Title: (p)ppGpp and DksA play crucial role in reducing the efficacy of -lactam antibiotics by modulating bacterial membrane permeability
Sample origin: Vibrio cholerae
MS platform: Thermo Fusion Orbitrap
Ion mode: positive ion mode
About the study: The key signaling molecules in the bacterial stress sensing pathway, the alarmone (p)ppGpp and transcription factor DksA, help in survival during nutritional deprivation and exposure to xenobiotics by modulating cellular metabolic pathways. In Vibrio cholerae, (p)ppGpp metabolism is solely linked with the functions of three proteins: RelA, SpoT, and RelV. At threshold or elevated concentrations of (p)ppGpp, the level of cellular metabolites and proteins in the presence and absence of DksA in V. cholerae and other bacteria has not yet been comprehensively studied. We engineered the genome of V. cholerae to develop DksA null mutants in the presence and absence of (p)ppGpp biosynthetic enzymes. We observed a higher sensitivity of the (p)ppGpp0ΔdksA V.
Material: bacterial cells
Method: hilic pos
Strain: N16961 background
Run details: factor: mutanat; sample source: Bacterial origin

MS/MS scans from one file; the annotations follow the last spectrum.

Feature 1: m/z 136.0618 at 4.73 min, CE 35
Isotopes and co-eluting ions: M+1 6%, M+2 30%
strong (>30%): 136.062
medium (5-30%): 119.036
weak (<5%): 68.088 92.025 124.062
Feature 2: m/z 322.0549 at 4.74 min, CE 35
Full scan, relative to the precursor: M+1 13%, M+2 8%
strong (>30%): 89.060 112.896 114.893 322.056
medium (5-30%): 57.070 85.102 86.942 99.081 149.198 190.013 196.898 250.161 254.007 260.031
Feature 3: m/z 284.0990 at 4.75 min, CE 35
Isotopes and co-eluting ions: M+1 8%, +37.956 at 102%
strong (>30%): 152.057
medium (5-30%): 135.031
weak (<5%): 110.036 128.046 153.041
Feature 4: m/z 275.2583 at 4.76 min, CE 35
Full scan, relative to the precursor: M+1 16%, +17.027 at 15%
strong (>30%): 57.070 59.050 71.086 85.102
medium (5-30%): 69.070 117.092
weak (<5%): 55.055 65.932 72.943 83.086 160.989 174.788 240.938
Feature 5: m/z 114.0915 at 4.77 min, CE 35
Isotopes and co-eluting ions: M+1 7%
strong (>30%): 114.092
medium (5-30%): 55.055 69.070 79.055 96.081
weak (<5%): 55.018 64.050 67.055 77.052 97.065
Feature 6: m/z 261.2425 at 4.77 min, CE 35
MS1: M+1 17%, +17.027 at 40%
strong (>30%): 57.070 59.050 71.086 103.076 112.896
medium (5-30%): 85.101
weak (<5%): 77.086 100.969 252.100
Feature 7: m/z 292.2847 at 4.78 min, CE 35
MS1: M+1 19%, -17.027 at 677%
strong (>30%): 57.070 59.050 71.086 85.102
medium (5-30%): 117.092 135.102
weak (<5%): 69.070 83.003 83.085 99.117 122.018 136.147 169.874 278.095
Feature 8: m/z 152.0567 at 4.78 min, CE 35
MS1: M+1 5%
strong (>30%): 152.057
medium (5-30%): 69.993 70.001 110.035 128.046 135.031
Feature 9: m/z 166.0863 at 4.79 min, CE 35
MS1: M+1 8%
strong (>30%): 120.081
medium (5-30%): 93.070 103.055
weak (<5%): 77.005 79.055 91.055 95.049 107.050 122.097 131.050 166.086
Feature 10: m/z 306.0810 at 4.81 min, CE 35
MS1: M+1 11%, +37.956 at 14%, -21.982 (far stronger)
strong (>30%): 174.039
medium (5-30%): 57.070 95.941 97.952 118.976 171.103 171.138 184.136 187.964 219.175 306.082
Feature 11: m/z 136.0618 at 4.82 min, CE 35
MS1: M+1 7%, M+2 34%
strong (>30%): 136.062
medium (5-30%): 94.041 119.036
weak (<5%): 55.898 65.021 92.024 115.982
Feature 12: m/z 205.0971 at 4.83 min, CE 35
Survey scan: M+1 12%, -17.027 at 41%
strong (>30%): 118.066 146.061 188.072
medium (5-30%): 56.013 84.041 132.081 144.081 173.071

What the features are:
1 (136.0618): Ion formula C5H6N5+; adduct and structure open. Likely class: Imidazopyrimidines.
Assigned peaks: 92.025 C4H2N3+ (loss of CH4N2); 119.036 C5H3N4+ (loss of NH3); 136.062 precursor
2 (322.0549): Likely formula C10H13N5O5 ([M+K]+, ion C10H13KN5O5+). Another ion of the same compound would help confirm this.
Assigned peaks: 57.070 C4H9+; 89.060 C4H9O2+; 99.081 C6H11O+; 190.013 C5H5KN5O+; 254.007 C6H7KN4O5+•; 260.031 C9H9KN4O3+•; 322.056 precursor
3 (284.0990): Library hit: Guanosine; C10H13N5O5; [M+H]+; Nc1nc(=O)c2ncn(C3OC(CO)C(O)C3O)c2[nH]1. Compound class: Nucleosides, nucleotides, and analogues / Purine nucleosides.
Assigned peaks: 110.036 C4H4N3O+; 128.046 C4H6N3O2+; 135.031 C5H3N4O+; 152.057 C5H6N5O+ protonated guanine; 153.041 C5H5N4O2+
4 (275.2583): Likely formula C16H34O3 ([M+H]+, ion C16H35O3+).
Assigned peaks: 57.070 C4H9+; 59.050 C3H7O+; 69.070 C5H9+; 71.086 C5H11+; 85.102 C6H13+; 117.092 C6H13O2+
Ranked candidates for C16H34O3 [M+H]+: 1-(1-decoxypropan-2-yloxy)propan-2-ol, CCCCCCCCCCOCC(C)OCC(C)O (11%); CC(C)CCCC(C)CCOCC(C)OCC(C)O (in silico) (8%); something else (81%)
5 (114.0915): Ion formula C6H12NO+; adduct and structure open.
Assigned peaks: 55.018 C3H3O+ (loss of C3H9N); 55.055 C4H7+ (loss of C2H5NO); 67.055 C5H7+ (loss of CH5NO); 69.070 C5H9+ (loss of CH3NO); 79.055 C6H7+ (loss of H2O + NH3); 96.081 C6H10N+ (loss of H2O); 97.065 C6H9O+ (loss of NH3); 114.092 precursor
6 (261.2425): Likely formula C15H32O3 ([M+H]+, ion C15H33O3+). Likely class: Organooxygen compounds.
Assigned peaks: 57.070 C4H9+; 59.050 C3H7O+; 71.086 C5H11+; 85.101 C6H13+; 103.076 C5H11O2+
Ranked candidates for C15H32O3 [M+H]+: 1-[2-(2-methoxyethoxy)ethoxy]decane, CCCCCCCCCCOCCOCCOC (45%); something else (55%)
7 (292.2847): Likely formula C16H34O3 ([M+NH4]+, ion C16H38NO3+).
Assigned peaks: 57.070 C4H9+; 59.050 C3H7O+; 71.086 C5H11+; 85.102 C6H13+; 117.092 C6H13O2+; 135.102 C6H15O3+
8 (152.0567): Ion formula C5H6N5O+; adduct and structure open. Possibly formed in the source.
Assigned peaks: 110.035 C4H4N3O+ (loss of CH2N2); 135.031 C5H3N4O+ (loss of NH3); 152.057 precursor
9 (166.0863): [M+H]+, C9H11NO2, NC(Cc1ccccc1)C(=O)O, Phenylalanine [level 2]. Compound class: Organic acids and derivatives / Carboxylic acids and derivatives.
Assigned peaks: 79.055 C6H7+ (loss of C3H5NO2); 91.055 C7H7+ (loss of C2H5NO2); 93.070 C7H9+ (loss of C2H3NO2); 95.049 C6H7O+ (loss of C3H5NO); 103.055 C8H7+ (loss of CH5NO2); 107.050 C7H7O+ (loss of C2H5NO); 120.081 C8H10N+ (loss of CH2O2); 166.086 precursor
10 (306.0810): Likely formula C10H13N5O5 ([M+Na]+, ion C10H13N5NaO5+). Another ion of the same compound would help confirm this.
Assigned peaks: 57.070 C4H9+; 174.039 C5H5N5NaO+; 306.082 precursor
11 (136.0618): Ion formula C5H6N5+; adduct and structure open.
Assigned peaks: 92.024 C4H2N3+ (loss of CH4N2); 94.041 C4H4N3+ (loss of CH2N2); 119.036 C5H3N4+ (loss of NH3); 136.062 precursor
12 (205.0971): Tentative: Tryptophan (C11H12N2O2, [M+H]+), NC(Cc1c[nH]c2ccccc12)C(=O)O, or a close isomer.
Assigned peaks: 118.066 C8H8N+ (loss of C3H5NO2); 132.081 C9H10N+ (loss of C2H3NO2); 144.081 C10H10N+ (loss of CH3NO2); 146.061 C9H8NO+ (loss of C2H5NO); 188.072 C11H10NO2+ (loss of NH3)
